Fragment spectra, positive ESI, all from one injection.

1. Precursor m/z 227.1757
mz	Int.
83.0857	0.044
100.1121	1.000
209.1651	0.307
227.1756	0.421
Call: The ion is C12H23N2O2+. RT 2.8 min.
Peak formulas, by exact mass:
- 227.1756 = C12H23N2O2+ (precursor)
- 209.1651 = C12H21N2O+
- 100.1121 = C6H14N+
- 83.0857 = C6H11+

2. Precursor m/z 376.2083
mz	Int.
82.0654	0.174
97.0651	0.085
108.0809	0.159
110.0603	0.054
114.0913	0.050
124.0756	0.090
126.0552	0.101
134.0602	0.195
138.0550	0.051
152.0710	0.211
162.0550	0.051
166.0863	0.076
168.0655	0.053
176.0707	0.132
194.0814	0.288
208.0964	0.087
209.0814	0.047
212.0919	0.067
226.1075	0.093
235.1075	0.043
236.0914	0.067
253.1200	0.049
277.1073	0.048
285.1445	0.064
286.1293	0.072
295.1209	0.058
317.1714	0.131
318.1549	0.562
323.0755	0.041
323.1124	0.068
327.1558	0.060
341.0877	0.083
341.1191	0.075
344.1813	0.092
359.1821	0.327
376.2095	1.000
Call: Formula only (level 4): ion C16H30N3O7+; adduct uncertain. RT 2.9 min.
Peak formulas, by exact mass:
- 376.2095 = C16H30N3O7+ (precursor)
- 359.1821 = C16H27N2O7+
- 344.1813 = C15H26N3O6+
- 327.1558 = C15H23N2O6+
- 318.1549 = C14H24NO7+
- 317.1714 = C14H25N2O6+
- 286.1293 = C13H20NO6+
- 285.1445 = C13H21N2O5+
- 226.1075 = C11H16NO4+
- 212.0919 = C10H14NO4+
- 194.0814 = C10H12NO3+
- 176.0707 = C10H10NO2+
- 168.0655 = C8H10NO3+
- 166.0863 = C9H12NO2+
- 162.0550 = C9H8NO2+
- 152.0710 = C8H10NO2+
- 138.0550 = C7H8NO2+
- 134.0602 = C8H8NO+
- 126.0552 = C6H8NO2+
- 124.0756 = C7H10NO+
- 114.0913 = C6H12NO+
- 110.0603 = C6H8NO+
- 108.0809 = C7H10N+
- 97.0651 = C6H9O+
- 82.0654 = C5H8N+

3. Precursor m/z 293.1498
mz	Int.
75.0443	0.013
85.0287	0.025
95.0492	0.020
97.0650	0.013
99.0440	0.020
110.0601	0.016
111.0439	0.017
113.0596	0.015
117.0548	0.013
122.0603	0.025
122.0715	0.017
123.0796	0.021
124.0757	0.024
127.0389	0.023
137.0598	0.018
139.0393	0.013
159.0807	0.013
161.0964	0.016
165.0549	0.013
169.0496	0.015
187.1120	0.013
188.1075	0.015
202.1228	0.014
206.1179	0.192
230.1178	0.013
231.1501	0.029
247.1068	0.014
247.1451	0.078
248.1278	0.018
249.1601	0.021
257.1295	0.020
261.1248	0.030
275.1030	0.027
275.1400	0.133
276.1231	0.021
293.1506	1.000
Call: The ion is C15H21N2O4+. RT 2.9 min.
Peak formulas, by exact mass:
- 293.1506 = C15H21N2O4+ (precursor)
- 276.1231 = C15H18NO4+
- 275.1400 = C15H19N2O3+
- 257.1295 = C15H17N2O2+
- 249.1601 = C14H21N2O2+
- 248.1278 = C14H18NO3+
- 247.1451 = C14H19N2O2+
- 231.1501 = C14H19N2O+
- 230.1178 = C14H16NO2+
- 206.1179 = C12H16NO2+
- 202.1228 = C13H16NO+
- 188.1075 = C12H14NO+
- 187.1120 = C13H15O+
- 169.0496 = C8H9O4+
- 165.0549 = C9H9O3+
- 161.0964 = C11H13O+
- 159.0807 = C11H11O+
- 139.0393 = C7H7O3+
- 137.0598 = C8H9O2+
- 127.0389 = C6H7O3+
- 124.0757 = C7H10NO+
- 122.0603 = C7H8NO+
- 117.0548 = C5H9O3+
- 113.0596 = C6H9O2+
- 111.0439 = C6H7O2+
- 110.0601 = C6H8NO+
- 99.0440 = C5H7O2+
- 97.0650 = C6H9O+
- 95.0492 = C6H7O+
- 85.0287 = C4H5O2+
- 75.0443 = C3H7O2+

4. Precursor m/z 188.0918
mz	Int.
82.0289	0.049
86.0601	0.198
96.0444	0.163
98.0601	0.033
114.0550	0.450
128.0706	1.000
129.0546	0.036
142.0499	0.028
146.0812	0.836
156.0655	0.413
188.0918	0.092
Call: Likely formula C8H13NO4 ([M+H]+, ion C8H14NO4+). RT 2.9 min.
Peak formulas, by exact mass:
- 188.0918 = C8H14NO4+ (precursor)
- 156.0655 = C7H10NO3+
- 146.0812 = C6H12NO3+
- 128.0706 = C6H10NO2+
- 114.0550 = C5H8NO2+
- 96.0444 = C5H6NO+
- 86.0601 = C4H8NO+
- 82.0289 = C4H4NO+
Possible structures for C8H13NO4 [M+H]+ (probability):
- methyl (2S,4R)-1-acetyl-4-hydroxypyrrolidine-2-carboxylate, COC(=O)C1CC(O)CN1C(C)=O: 0.09
- methyl (Z)-2-acetamido-4-methoxybut-2-enoate, COCC=C(NC(C)=O)C(=O)OC: 0.06
- something else: 0.85

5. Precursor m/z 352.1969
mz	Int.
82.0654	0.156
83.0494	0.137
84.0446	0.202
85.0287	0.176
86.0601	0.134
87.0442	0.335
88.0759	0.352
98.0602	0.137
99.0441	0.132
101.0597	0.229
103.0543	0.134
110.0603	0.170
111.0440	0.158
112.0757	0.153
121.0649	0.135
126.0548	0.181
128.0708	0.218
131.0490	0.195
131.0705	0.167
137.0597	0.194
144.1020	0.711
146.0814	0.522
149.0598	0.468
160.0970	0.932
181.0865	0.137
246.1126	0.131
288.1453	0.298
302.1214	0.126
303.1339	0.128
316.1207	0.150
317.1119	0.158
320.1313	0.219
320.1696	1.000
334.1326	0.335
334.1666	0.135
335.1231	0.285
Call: Likely formula C15H29NO8 ([M+H]+, ion C15H30NO8+). Likely class: Organooxygen compounds. RT 2.9 min.
Peak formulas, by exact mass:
- 320.1696 = C14H26NO7+
- 288.1453 = C13H22NO6+
- 181.0865 = C10H13O3+
- 160.0970 = C7H14NO3+
- 149.0598 = C9H9O2+
- 146.0814 = C6H12NO3+
- 144.1020 = C7H14NO2+
- 137.0597 = C8H9O2+
- 131.0705 = C6H11O3+
- 131.0490 = C9H7O+
- 128.0708 = C6H10NO2+
- 126.0548 = C6H8NO2+
- 121.0649 = C8H9O+
- 112.0757 = C6H10NO+
- 111.0440 = C6H7O2+
- 110.0603 = C6H8NO+
- 103.0543 = C8H7+
- 101.0597 = C5H9O2+
- 99.0441 = C5H7O2+
- 98.0602 = C5H8NO+
- 88.0759 = C4H10NO+
- 87.0442 = C4H7O2+
- 86.0601 = C4H8NO+
- 85.0287 = C4H5O2+
- 84.0446 = C4H6NO+
- 83.0494 = C5H7O+
- 82.0654 = C5H8N+

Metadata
Organism listed for the study: Coral reef
Material: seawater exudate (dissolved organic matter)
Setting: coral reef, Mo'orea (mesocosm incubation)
Study: IIN - Coral Reef Metabolites Moorea
Repository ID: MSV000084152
